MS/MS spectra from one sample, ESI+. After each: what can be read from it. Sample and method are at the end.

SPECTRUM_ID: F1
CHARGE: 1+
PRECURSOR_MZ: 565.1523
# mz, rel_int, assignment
153.0182, 5, C7H5O4+
283.0592, 33, C16H11O5+
284.0655, 17, 
295.0599, 15, C17H11O5+
313.0225, 4, 
313.0711, 100, C17H13O6+
314.0767, 17, 
337.0768, 19, C12H17O11+
343.0872, 7, C11H19O12+
367.0805, 17, C20H15O7+
368.0397, 4, 
379.0832, 7, C14H19O12+
397.0947, 17, 
415.1057, 29, 
433.1146, 77, C21H21O10+
434.1209, 14, 
565.1586, 25, C26H29O14+ (precursor)
END
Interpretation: C26H29O14+; most likely C26H28O14 as [M+H]+. No structure assigned. Confidence 0.95. RT = 107 s.
Chance of each structure for C26H28O14 [M+H]+: O=c1cc(-c2ccc(O)cc2)oc2c(C3OC(CO)C(O)C(O)C3OC3OCC(O)C(O)C3O)c(O)cc(O)c12: 34%; Isovitexin 2''-O-arabinoside, O=c1cc(-c2ccc(O)cc2)oc2cc(O)c(C3OC(CO)C(O)C(O)C3OC3OCC(O)C(O)C3O)c(O)c12: 13%; something else: 53%

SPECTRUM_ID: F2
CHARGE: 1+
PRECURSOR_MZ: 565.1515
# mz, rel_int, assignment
153.0186, 6, C7H5O4+
283.0604, 34, C16H11O5+
284.0704, 7, 
295.0601, 9, C17H11O5+
313.0701, 100, C17H13O6+
314.0744, 9, 
323.0938, 5, 
337.0693, 8, C19H13O6+
351.0850, 6, C20H15O6+
367.0856, 7, C13H19O12+
379.0814, 4, 
397.0912, 16, C21H17O8+
415.1008, 19, C21H19O9+
433.1138, 51, C21H21O10+
434.1157, 9, 
565.1542, 27, C26H29O14+ (precursor)
END
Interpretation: C26H29O14+; most likely C26H28O14 as [M+H]+. No structure assigned. Confidence 0.94. RT = 108 s.
Chance of each structure for C26H28O14 [M+H]+: O=c1cc(-c2ccc(O)cc2)oc2c(C3OC(CO)C(O)C(O)C3OC3OCC(O)C(O)C3O)c(O)cc(O)c12: 34%; Isovitexin 2''-O-arabinoside, O=c1cc(-c2ccc(O)cc2)oc2cc(O)c(C3OC(CO)C(O)C(O)C3OC3OCC(O)C(O)C3O)c(O)c12: 13%; something else: 53%

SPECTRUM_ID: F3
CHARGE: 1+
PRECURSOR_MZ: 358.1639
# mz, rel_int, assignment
120.0746, 8, 
143.1005, 7, 
166.0810, 6, 
177.0633, 7, 
191.0898, 8, C8H15O5+
194.0727, 6, 
195.0859, 6, 
221.0632, 8, 
222.0703, 9, 
235.0778, 6, 
236.0862, 23, 
237.0912, 12, C16H13O2+
239.0723, 13, 
242.0394, 6, 
248.0835, 12, 
249.0832, 9, 
251.1048, 21, C17H15O2+
252.0876, 9, C12H14NO5+
253.0821, 15, 
255.0996, 19, C16H15O3+
265.0873, 19, C17H13O3+ (C3H11NO2 lost)
266.0836, 9, 
279.1034, 43, C18H15O3+ (C2H9NO2 lost)
280.1086, 18, 
281.0810, 18, C17H13O4+ (C3H11NO lost)
282.0845, 11, 
283.0781, 6, 
283.1022, 12, 
284.1010, 12, 
296.1029, 17, 
297.1136, 12, C18H17O4+ (C2H7NO lost)
298.1210, 100, 
299.1319, 14, 
311.1335, 27, 
341.1646, 7, 
358.1674, 25, C20H24NO5+ (precursor)
END
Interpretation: Composition C20H24NO5+; not identified further. Class: Aporphines. Confidence 1.00. RT = 132 s

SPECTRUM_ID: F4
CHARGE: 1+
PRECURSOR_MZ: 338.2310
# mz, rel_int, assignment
122.0600, 6, C7H8NO+
123.0671, 5, 
136.0748, 10, C8H10NO+
148.0748, 4, C9H10NO+
149.0840, 11, 
176.1071, 4, C11H14NO+
204.1370, 8, C13H18NO+
205.1451, 5, 
206.1174, 4, C12H16NO2+
288.1951, 19, C18H26NO2+ (CH6O2 lost)
289.1959, 5, 
306.2061, 100, C18H28NO3+ (CH4O lost)
307.2125, 13, 
END
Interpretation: C19H32NO4+; most likely C19H31NO4 as [M+H]+. No structure assigned. Confidence 0.94. RT = 157 s

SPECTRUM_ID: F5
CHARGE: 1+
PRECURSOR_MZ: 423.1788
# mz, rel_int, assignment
131.0484, 6, C9H7O+
141.0244, 3, 
165.0184, 5, C8H5O4+
183.0804, 3, C13H11O+
267.0643, 3, C16H11O4+
283.0619, 42, C16H11O5+
284.0616, 3, 
293.1189, 3, C19H17O3+
295.0605, 46, C17H11O5+
296.0634, 10, 
297.0664, 3, 
306.0937, 3, 
307.0580, 4, C18H11O5+
308.0689, 5, 
309.0806, 3, 
309.1085, 2, C19H17O4+
319.1033, 2, 
322.0789, 6, 
331.0929, 7, 
332.1008, 2, 
334.0796, 6, 
335.0854, 3, 
337.1050, 22, C20H17O5+ (C5H10O lost)
338.1122, 3, 
349.1051, 33, C21H17O5+ (C4H10O lost)
350.1167, 5, 
351.1243, 13, C21H19O5+ (C4H8O lost)
355.1203, 33, C20H19O6+ (C5H8 lost)
356.1187, 6, 
367.1196, 42, C21H19O6+ (C4H8 lost)
368.1202, 10, 
405.1718, 48, C25H25O5+ (H2O lost)
406.1775, 12, 
423.1804, 100, C25H27O6+ (precursor)
END
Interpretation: C25H27O6+; most likely C25H26O6 as [M+H]+. No structure assigned. Class: Isoflavonoids. Confidence 0.92. RT = 223 s

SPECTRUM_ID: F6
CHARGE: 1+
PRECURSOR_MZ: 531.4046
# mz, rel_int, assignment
85.1003, 5, C6H13+
105.0003, 100, C3H5O2S+
106.0053, 7, 
203.1082, 4, 
273.1881, 10, C15H29O2S+
291.1970, 6, 
345.2109, 26, C18H33O4S+
346.2156, 6, 
531.3990, 10, 
END
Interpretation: C30H59O5S+; most likely C30H58O5S as [M+H]+. No structure assigned. Class: Carboxylic acids and derivatives. Confidence 0.96. RT = 348 s.
Chance of each structure for C30H58O5S [M+H]+: Didodecyl 3,3'-sulphinylbispropionate, CCCCCCCCCCCCOC(=O)CC[S+]([O-])CCC(=O)OCCCCCCCCCCCC: 44%; CCCCCCCCCCCCOC(=O)CCSCCC(=O)OCCCCCCC(O)CCCCC: 4%; CCCCCCCCCCCCOC(=O)CCSCC(O)C(=O)OCCCCCCCCCCCC: 3%; CCCCCCCCCCCCOC(=O)CCSCCC(=O)OCCCCCCCCCCCCO (in silico): 3%; something else: 46%

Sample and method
Instrument: Maxis II HD Bruker q-TOF
Sample: material: (3S,6Z)-3-methyl-6-[[2-(2-methylbut-3-en-2-yl)-1H-indol-3-yl]methylidene]piperazine-2,5-dione; run type: standard
Data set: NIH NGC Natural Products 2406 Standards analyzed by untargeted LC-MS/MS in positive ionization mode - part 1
Keywords: Natural Products, NIH, Standards, Spectral libraries, Pure compounds
